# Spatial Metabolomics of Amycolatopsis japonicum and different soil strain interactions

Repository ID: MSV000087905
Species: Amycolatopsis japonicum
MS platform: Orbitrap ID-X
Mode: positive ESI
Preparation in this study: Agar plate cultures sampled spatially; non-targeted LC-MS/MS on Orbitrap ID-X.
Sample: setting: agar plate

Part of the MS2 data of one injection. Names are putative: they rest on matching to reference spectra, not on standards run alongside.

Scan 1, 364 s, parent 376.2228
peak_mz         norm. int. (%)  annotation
84.044          13              C4H6NO+
86.096          24              C5H12N+
91.054          35              C7H7+
117.070         61              C9H9+
129.065         13              C5H9N2O2+
134.097         6
152.107         100             C9H14NO+
174.128         6               C12H16N+
197.128         24              C10H17N2O2+
263.138         7               C14H19N2O3+
358.209         5
Best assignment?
Formula only (level 4): C20H29N3O4, [M+H]+.

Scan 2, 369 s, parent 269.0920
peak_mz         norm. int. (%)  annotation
154.065         9               C11H8N+
180.068         19              C12H8N2+•
181.076         14              C12H9N2+ (loss of C3H4O3)
184.063         2
208.063         5
209.071         28              C13H9N2O+ (loss of C2H4O2)
212.058         3
237.066         10              C14H9N2O2+ (loss of CH4O)
251.082         2
255.077         100             C14H11N2O3+ (loss of CH2)
269.092         10              C15H13N2O3+ precursor
Which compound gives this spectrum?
Ion C15H13N2O3+, likely [M+H]+ of C15H12N2O3; structure open. (p = 0.98).
Ranked candidates for C15H12N2O3 [M+H]+: methyl 6-(hydroxymethyl)phenazine-1-carboxylate, COC(=O)c1cccc2nc3c(CO)cccc3nc12: 31% | methyl 2-(2-hydroxyphenyl)-1H-benzimidazole-4-carboxylate, COC(=O)c1cccc2[nH]c(-c3ccccc3O)nc12: 4% | COC(=O)c1cccc2c1NC(=O)c1ccccc1N2: 3% | none of these: 62%

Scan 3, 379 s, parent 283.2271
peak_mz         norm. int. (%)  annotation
57.070          11              C4H9+
67.054          37              C5H7+
69.070          19              C5H9+
79.054          17              C6H7+
81.070          59              C6H9+
89.059          17
93.070          30              C7H9+
95.085          100             C7H11+
105.070         10              C8H9+
107.085         23              C8H11+
109.101         45              C8H13+
111.080         13              C7H11O+
119.086         10              C9H11+
121.101         21              C9H13+
133.101         13              C10H13+
149.132         12              C11H17+
155.106         13
223.170         9
Which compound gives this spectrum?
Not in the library, but it fragments like FA 18:2 offset by +1.9793 = +O -CH2. Ion C17H31O3+, neutral C17H30O3. The formula is firmer than the structure.

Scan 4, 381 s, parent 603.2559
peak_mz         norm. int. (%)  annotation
208.063         7
236.058         20              C14H8N2O2+•
240.088         7
253.061         11              C14H9N2O3+
267.076         25              C15H11N2O3+
268.084         55              C15H12N2O3+•
316.120         8
331.145         8               C21H19N2O2+
335.101         9               C19H15N2O4+
345.159         31              C22H21N2O2+
359.140         13
363.170         10              C22H23N2O3+
373.154         78
391.165         66              C23H23N2O4+
405.181         50              C24H25N2O4+
409.176         17              C23H25N2O5+
423.191         85              C24H27N2O5+
441.202         100             C24H29N2O6+
Best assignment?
Ion C30H39N2O11+, likely [M+H]+ of C30H38N2O11; structure open. (p = 1.00)

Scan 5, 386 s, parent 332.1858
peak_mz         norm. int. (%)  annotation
82.065          18              C5H8N+
84.044          16              C4H6NO+
85.028          5               C4H5O2+
107.085         6               C8H11+
120.081         62              C8H10N+
133.101         5               C10H13+
143.085         5               C11H11+
148.076         63              C9H10NO+
166.086         57              C9H12NO2+
170.109         9
180.102         8               C10H14NO2+
185.133         15              C14H17+
194.081         83              C10H12NO3+
212.092         100             C10H14NO4+
225.100         8
283.894         5
286.181         5               C18H24NO2+ (loss of CH2O2)
332.186         26              C19H26NO4+ precursor
Which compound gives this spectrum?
The ion is C19H26NO4+. Class: Carboxylic acids and derivatives. (p = 1.00)

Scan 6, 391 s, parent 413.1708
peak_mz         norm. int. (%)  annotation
69.070          30              C5H9+
208.063         86              C13H8N2O+•
209.071         15              C13H9N2O+
236.058         97              C14H8N2O2+•
237.066         21              C14H9N2O2+
253.061         76              C14H9N2O3+
254.069         100             C14H10N2O3+•
276.054         10
277.061         34
291.077         8
294.065         12
303.077         11
309.087         71              C17H13N2O4+
317.129         35              C20H17N2O2+ (loss of C2H8O4)
321.087         24
345.123         37              C21H17N2O3+ (loss of CH8O3)
377.150         15              C22H21N2O4+ (loss of 2 H2O)
413.171         31              C22H25N2O6+ precursor
What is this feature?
Ion C22H25N2O6+, likely [M+H]+ of C22H24N2O6; structure open. (p = 0.99)

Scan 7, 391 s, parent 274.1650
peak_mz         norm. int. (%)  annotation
57.070          58              C4H9+ (piece *CCCC)
84.044          100             C4H6NO+
102.055         31              C4H8NO2+
130.050         93              C5H8NO3+
148.060         41              C5H10NO4+ (piece *NC(CCC(=O)O)C(=O)O)
What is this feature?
Glu-C8:0, C13H23NO5, [M+H]+, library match (level 2). SMILES CCCCCCCC(=O)NC(CCC(=O)O)C(=O)O A positional isomer or stereoisomer could give the same spectrum.

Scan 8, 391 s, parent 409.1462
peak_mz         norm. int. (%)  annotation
74.006          5               C2H4NS+
77.005          47              C2H5OS+
86.936          4
101.964         4
109.101         11              C8H13+
111.080         4
116.017         6               C4H6NOS+
162.022         67              C5H8NO3S+
202.126         19              C10H20NOS+
210.840         5
228.106         15
230.121         13              C11H20NO2S+
246.116         100             C11H20NO3S+
248.132         44              C11H22NO3S+
377.923         4
What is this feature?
Ion C16H29N2O6S2+, likely [M+H]+ of C16H28N2O6S2; structure open. (p = 0.91)

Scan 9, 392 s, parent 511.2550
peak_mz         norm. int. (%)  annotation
70.065          9               C4H8N+
74.060          5               C3H8NO+
116.089         5
227.118         48              C14H15N2O+
229.154         11              C11H21N2O3+
255.113         100             C15H15N2O2+
283.108         29              C16H15N2O3+
Identity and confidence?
Ion C27H35N4O6+, likely [M+H]+ of C27H34N4O6; structure open. (p = 0.94)

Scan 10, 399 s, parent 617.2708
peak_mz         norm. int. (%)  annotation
85.028          7               C4H5O2+
135.908         6
205.247         7
208.064         7
236.058         19              C14H8N2O2+•
251.082         12
267.076         14              C15H11N2O3+
268.085         44              C15H12N2O3+•
335.101         10              C19H15N2O4+
345.160         25              C22H21N2O2+
359.176         44              C23H23N2O2+
373.154         12
387.171         88
405.182         60
419.197         62              C25H27N2O4+
423.191         7               C24H27N2O5+
437.207         75              C25H29N2O5+
455.219         100             C25H31N2O6+
What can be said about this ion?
Ion C31H41N2O11+, likely [M+H]+ of C31H40N2O11; structure open. (p = 0.99)

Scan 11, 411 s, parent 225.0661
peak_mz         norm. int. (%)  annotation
57.070          2
84.044          4
86.060          5
100.112         2
179.060         76              C12H7N2+ (loss of CH2O2)
197.071         15              C12H9N2O+ (loss of CO)
207.055         13              C13H7N2O+ (loss of H2O)
225.066         100             C13H9N2O2+ precursor
Best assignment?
[M+H]+ of C13H8N2O2: phenazine-1-carboxylic acid, O=C(O)c1cccc2nc3ccccc3nc12. (p = 0.93).
Ranked candidates for C13H8N2O2 [M+H]+: phenazine-1-carboxylic acid, O=C(O)c1cccc2nc3ccccc3nc12: 93% | none of these: 7%

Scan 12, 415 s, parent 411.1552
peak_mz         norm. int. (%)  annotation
85.065          3
180.068         3
208.063         100             C13H8N2O+•
209.071         6               C13H9N2O+
211.050         8               C12H7N2O2+
212.058         7
226.074         6
235.050         4
236.058         86              C14H8N2O2+•
237.066         5               C14H9N2O2+
240.053         9
253.061         24              C14H9N2O3+
254.068         57              C14H10N2O3+•
271.123         4               C19H15N2+
299.118         10              C20H15N2O+
317.128         17              C20H17N2O2+ (loss of C2H6O4)
361.118         22              C21H17N2O4+ (loss of CH6O2)
411.155         33              C22H23N2O6+ precursor
Annotation?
Ion C22H23N2O6+, likely [M+H]+ of C22H22N2O6; structure open. (p = 0.83)

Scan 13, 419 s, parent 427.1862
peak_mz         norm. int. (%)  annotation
193.076         4               C13H9N2+
208.063         11              C13H8N2O+•
218.084         4
226.074         3
236.058         18              C14H8N2O2+•
237.066         13              C14H9N2O2+
251.082         5               C15H11N2O2+
253.061         12              C14H9N2O3+
254.069         21              C14H10N2O3+•
255.077         4
272.131         3
287.155         3
321.087         4
331.144         100             C21H19N2O2+ (loss of C2H8O4)
359.139         46              C22H19N2O3+ (loss of CH8O3)
391.165         23              C23H23N2O4+ (loss of 2 H2O)
409.176         3
427.187         5               C23H27N2O6+ precursor
Annotation?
Ion C23H27N2O6+, likely [M+H]+ of C23H26N2O6; structure open. (p = 1.00)

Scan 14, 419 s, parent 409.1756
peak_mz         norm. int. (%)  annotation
81.070          3
193.076         11              C13H9N2+
218.084         7
233.071         3
237.066         21              C14H9N2O2+
244.099         3
251.081         9               C15H11N2O2+
253.061         5               C14H9N2O3+
255.076         6               C14H11N2O3+
262.073         4
263.081         6               C16H11N2O2+
272.131         6
287.154         5               C20H19N2+
289.097         3
331.143         100             C21H19N2O2+ (loss of C2H6O3)
359.138         41              C22H19N2O3+ (loss of CH6O2)
391.164         14              C23H23N2O4+ (loss of H2O)
409.175         3               C23H25N2O5+ precursor
What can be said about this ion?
Ion C23H25N2O5+, likely [M+H]+ of C23H24N2O5; structure open. Class: Diazanaphthalenes. (p = 0.98).
Ranked candidates for C23H24N2O5 [M+H]+: COC(=O)C(CCC=C(C)C)C(O)c1cccc2nc3c(C(=O)O)cccc3nc12 (in silico): 11% | none of these: 89%

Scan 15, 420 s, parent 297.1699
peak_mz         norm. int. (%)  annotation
67.054          27              C5H7+
69.033          24              C4H5O+
79.054          24              C6H7+
81.070          28              C6H9+
93.070          26              C7H9+
105.070         29              C8H9+
107.085         41              C8H11+
109.101         67              C8H13+
119.086         35              C9H11+
121.101         79              C9H13+
123.117         26              C9H15+
133.101         51              C10H13+
147.117         100             C11H15+
148.125         38              C11H16+•
159.117         30              C12H15+
171.117         28              C13H15+
197.132         36              C15H17+
215.143         25              C15H19O+ (loss of CH6O4)
What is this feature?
The ion is C16H25O5+. (p = 1.00)

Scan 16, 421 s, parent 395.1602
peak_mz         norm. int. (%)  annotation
64.897          6
99.049          6
141.160         6
169.932         6
208.063         77              C13H8N2O+•
212.059         10
226.074         13              C13H10N2O2+•
235.051         17
236.058         72              C14H8N2O2+•
240.053         7
245.071         9               C16H9N2O+
253.061         100             C14H9N2O3+
254.069         80              C14H10N2O3+•
263.082         22              C16H11N2O2+
377.149         7               C22H21N2O4+ (loss of H2O)
395.161         46              C22H23N2O5+ precursor
What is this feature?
Best ion formula, uncertain: C22H23N2O5+. (p = 0.61).
Ranked candidates for C22H22N2O5 [M+H]+: CC(C)=CCCC(C(=O)O)C(O)c1cccc2nc3c(C(=O)O)cccc3nc12 (in silico): 10% | none of these: 90%

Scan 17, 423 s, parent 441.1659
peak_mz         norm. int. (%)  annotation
208.063         48              C13H8N2O+•
218.084         8
226.073         9
236.058         70              C14H8N2O2+•
237.066         18              C14H9N2O2+
253.060         24              C14H9N2O3+
254.068         100             C14H10N2O3+•
267.076         13              C15H11N2O3+
301.133         12              C20H17N2O+
317.129         28              C20H17N2O2+
345.123         30              C21H17N2O3+ (loss of C2H8O4)
347.139         24              C21H19N2O3+ (loss of C2H6O4)
363.133         12              C21H19N2O4+ (loss of C2H6O3)
377.151         10
391.129         75              C22H19N2O5+ (loss of CH6O2)
405.145         18              C23H21N2O5+ (loss of 2 H2O)
423.155         19              C23H23N2O6+ (loss of H2O)
441.166         16              C23H25N2O7+ precursor
Which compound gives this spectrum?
Ion C23H25N2O7+, likely [M+H]+ of C23H24N2O7; structure open. Class: Diazanaphthalenes. (p = 1.00)

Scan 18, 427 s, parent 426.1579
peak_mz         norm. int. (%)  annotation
84.044          16              C4H6NO+
88.039          10              C3H6NO2+
107.085         9               C8H11+
109.101         5               C8H13+
130.050         100             C5H8NO3+
133.065         4               C9H9O+
159.118         5
162.023         5
171.117         11              C13H15+
199.112         23              C14H15O+
201.128         6
217.123         7               C14H17O2+
231.084         7               C14H15OS+
242.048         5               C10H12NO4S+
245.118         6               C15H17O3+
275.112         10              C12H19O7+
302.125         5
320.129         7
What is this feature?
Ion C20H28NO7S+, likely [M+H]+ of C20H27NO7S; structure open. (p = 0.92)

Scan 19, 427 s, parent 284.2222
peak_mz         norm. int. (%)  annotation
56.049          7               C3H6N+
57.070          4               C4H9+
60.044          13              C2H6NO+
67.054          18              C5H7+
69.070          11              C5H9+
70.065          5               C4H8N+
81.070          24              C6H9+
83.085          11              C6H11+
95.085          19              C7H11+
97.101          21              C7H13+
109.101         27              C8H13+
109.108         4
113.963         7
123.117         16              C9H15+
130.065         12              C9H8N+
196.206         100             C13H26N+ (loss of C3H4O3)
242.210         5
Annotation?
Ion C16H30NO3+, likely [M+H]+ of C16H29NO3; structure open. (p = 0.84).
Ranked candidates for C16H29NO3 [M+H]+: CCCCC=CCCCCCCC(NC(C)=O)C(=O)O (in silico): 14% | none of these: 86%

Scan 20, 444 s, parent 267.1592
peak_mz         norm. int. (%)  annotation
67.054          24              C5H7+
81.070          23              C6H9+
95.085          19              C7H11+
105.070         18              C8H9+
107.085         54              C8H11+
109.028         25              C6H5O2+
109.101         96              C8H13+
119.085         22              C9H11+
121.101         100             C9H13+
123.079         23              C8H11O+
123.117         36              C9H15+
124.087         18
127.039         32              C6H7O3+
133.101         32              C10H13+
147.117         43              C11H15+
148.124         31              C11H16+•
159.117         19              C12H15+
185.133         22              C14H17+ (loss of CH6O4)
What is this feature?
The ion is C15H23O4+. (p = 1.00)

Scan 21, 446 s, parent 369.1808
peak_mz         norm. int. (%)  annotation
69.070          14              C5H9+
95.085          17              C7H11+
130.050         18              C5H8NO3+
193.076         51              C13H9N2+
207.092         11              C14H11N2+
208.063         22              C13H8N2O+•
218.084         14              C15H10N2+•
219.092         10              C15H11N2+
226.074         8
237.066         91              C14H9N2O2+
239.081         15              C14H11N2O2+
251.081         34              C15H11N2O2+
255.076         42              C14H11N2O3+
263.082         17
265.097         9               C16H13N2O2+
333.159         100             C21H21N2O2+ (loss of 2 H2O)
351.170         9               C21H23N2O3+ (loss of H2O)
369.181         8               C21H25N2O4+ precursor
Which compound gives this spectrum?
Ion C21H25N2O4+, likely [M+H]+ of C21H24N2O4; structure open. Class: Diazanaphthalenes. (p = 0.99)

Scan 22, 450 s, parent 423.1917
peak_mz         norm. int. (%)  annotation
81.070          4               C6H9+
93.069          4
130.050         8               C5H8NO3+
251.081         29              C15H11N2O2+
260.135         5
265.096         5               C16H13N2O2+
267.076         5               C15H11N2O3+
276.090         10
277.096         9               C17H13N2O2+
289.098         3
290.104         4
294.126         4               C22H16N+
303.113         5               C19H15N2O2+
330.139         6
331.146         4
345.160         100             C22H21N2O2+ (loss of C2H6O3)
373.155         51              C23H21N2O3+ (loss of CH6O2)
405.181         23              C24H25N2O4+ (loss of H2O)
Identity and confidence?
Ion C24H27N2O5+, likely [M+H]+ of C24H26N2O5; structure open. (p = 0.92)

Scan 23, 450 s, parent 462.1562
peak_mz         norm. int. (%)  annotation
108.042         9               C4H7NNaO+
149.003         6               C6H6NaOS+
152.032         48              C5H7NNaO3+
184.004         9
186.020         45              C5H9NNaO3S+
199.225         6
236.036         7               C11H10NO3S+
236.063         6               C14H13NaS+•
246.256         6
271.117         6               C13H19O6+
285.105         5
331.097         5               C16H20NaO4S+
333.115         17              C18H21O4S+
340.136         5
400.155         7               C20H27NNaO4S+ (loss of CH2O3)
418.167         12
420.145         8               C19H27NNaO6S+ (loss of C2H2O)
462.157         100             C21H29NNaO7S+ precursor
Best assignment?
Ion C21H29NNaO7S+, likely [M+Na]+ of C21H29NO7S; structure open. (p = 0.96)

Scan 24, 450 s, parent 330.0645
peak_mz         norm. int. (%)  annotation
60.044          6               C2H6NO+
74.006          8               C2H4NS+
84.044          37              C4H6NO+
88.039          10              C3H6NO2+
121.028         10              C7H5O2+
123.044         7               C7H7O2+
125.005         7               C6H5OS+
130.050         100             C5H8NO3+
149.023         6               C8H5O3+
151.021         5               C8H7OS+
179.016         7               C9H7O2S+
180.995         9               C8H5O3S+
196.042         9               C9H10NO2S+
206.027         6               C10H8NO2S+
207.011         5               C10H7O3S+
224.038         12              C10H10NO3S+
242.049         17              C10H12NO4S+ (loss of C3H4O3)
270.044         6               C11H12NO5S+ (loss of C2H4O2)
Identity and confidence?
Ion C13H16NO7S+, likely [M+H]+ of C13H15NO7S; structure open. (p = 0.98)

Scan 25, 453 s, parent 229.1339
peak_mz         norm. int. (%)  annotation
55.054          11              C4H7+
70.065          72              C4H8N+
72.081          8               C4H10N+
81.045          56              C4H5N2+
83.049          22              C5H7O+
84.044          7               C4H6NO+
87.100          6
91.054          31              C7H7+
120.081         7               C8H10N+
123.091         9               C7H11N2+
126.057         5
132.081         14              C9H10N+ (loss of C5H7NO)
151.085         6               C8H11N2O+ (loss of C6H6)
159.092         71              C10H11N2+ (loss of C4H6O)
214.110         41              C13H14N2O+•
229.134         100             C14H17N2O+ precursor
What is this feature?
Ion C14H17N2O+, likely [M+H]+ of C14H16N2O; structure open. (p = 0.92).
Ranked candidates for C14H16N2O [M+H]+: Aureusimine B, CC(C)c1ncc(Cc2ccccc2)[nH]c1=O: 18% | none of these: 82%

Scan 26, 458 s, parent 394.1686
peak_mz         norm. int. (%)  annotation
84.044          38              C4H6NO+
88.039          23              C3H6NO2+
121.101         46              C9H13+
123.117         16              C9H15+
130.050         100             C5H8NO3+
157.101         20              C12H13+
185.133         40              C14H17+
195.117         11              C15H15+
213.128         87              C15H17O+
215.143         13              C15H19O+
217.105         20
245.100         57              C15H17OS+
247.115         42              C15H19OS+
263.111         10              C15H19O2S+
270.132         14              C17H20NS+
288.143         23
316.138         16
334.149         17
What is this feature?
The ion is C20H28NO5S+. (p = 0.98)

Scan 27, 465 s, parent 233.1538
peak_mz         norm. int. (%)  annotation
69.033          44              C4H5O+
91.054          17              C7H7+
93.070          12              C7H9+
95.085          6               C7H11+
105.070         50              C8H9+
107.085         20              C8H11+
109.065         8               C7H9O+
111.080         20              C7H11O+
119.085         30              C9H11+
121.065         9               C8H9O+
128.062         9
131.085         8               C10H11+
133.101         100             C10H13+
143.086         26              C11H11+ (loss of C4H10O2)
145.101         5               C11H13+ (loss of C4H8O2)
146.073         10
147.080         29              C10H11O+ (loss of C5H10O)
161.096         75              C11H13O+ (loss of C4H8O)
What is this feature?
The ion is C15H21O2+. (p = 1.00)

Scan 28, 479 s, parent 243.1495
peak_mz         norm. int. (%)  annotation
69.070          4               C5H9+
81.044          18              C4H5N2+
86.096          4               C5H12N+
91.054          8               C7H7+
97.065          5               C6H9O+
120.080         5               C8H10N+
123.055         4               C6H7N2O+
132.080         7               C9H10N+
136.063         8               C7H8N2O+•
137.071         5               C7H9N2O+
152.094         7
159.092         33              C10H11N2+ (loss of C5H8O)
165.102         4               C9H13N2O+ (loss of C6H6)
187.087         8               C11H11N2O+ (loss of C4H8)
213.103         7
214.086         4
214.110         76              C13H14N2O+•
243.149         100             C15H19N2O+ precursor
What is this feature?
Ion C15H19N2O+, likely [M+H]+ of C15H18N2O; structure open. (p = 0.92).
Ranked candidates for C15H18N2O [M+H]+: Phileucin, CCC(C)c1ncc(Cc2ccccc2)[nH]c1=O: 48% | none of these: 52%

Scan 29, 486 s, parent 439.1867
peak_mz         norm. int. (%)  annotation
208.063         78              C13H8N2O+•
209.071         7               C13H9N2O+
211.050         5               C12H7N2O2+
225.067         4
236.058         100             C14H8N2O2+•
240.053         8
240.089         10              C14H12N2O2+•
253.061         17              C14H9N2O3+
254.069         11              C14H10N2O3+•
267.076         13              C15H11N2O3+
268.084         94              C15H12N2O3+•
313.136         7
345.160         15              C22H21N2O2+ (loss of C2H6O4)
361.155         6               C22H21N2O3+ (loss of C2H6O3)
389.151         37
421.177         5
425.173         16
439.186         21              C24H27N2O6+ precursor
Which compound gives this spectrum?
Ion C24H27N2O6+, likely [M+H]+ of C24H26N2O6; structure open. Class: Diazanaphthalenes. (p = 0.97)
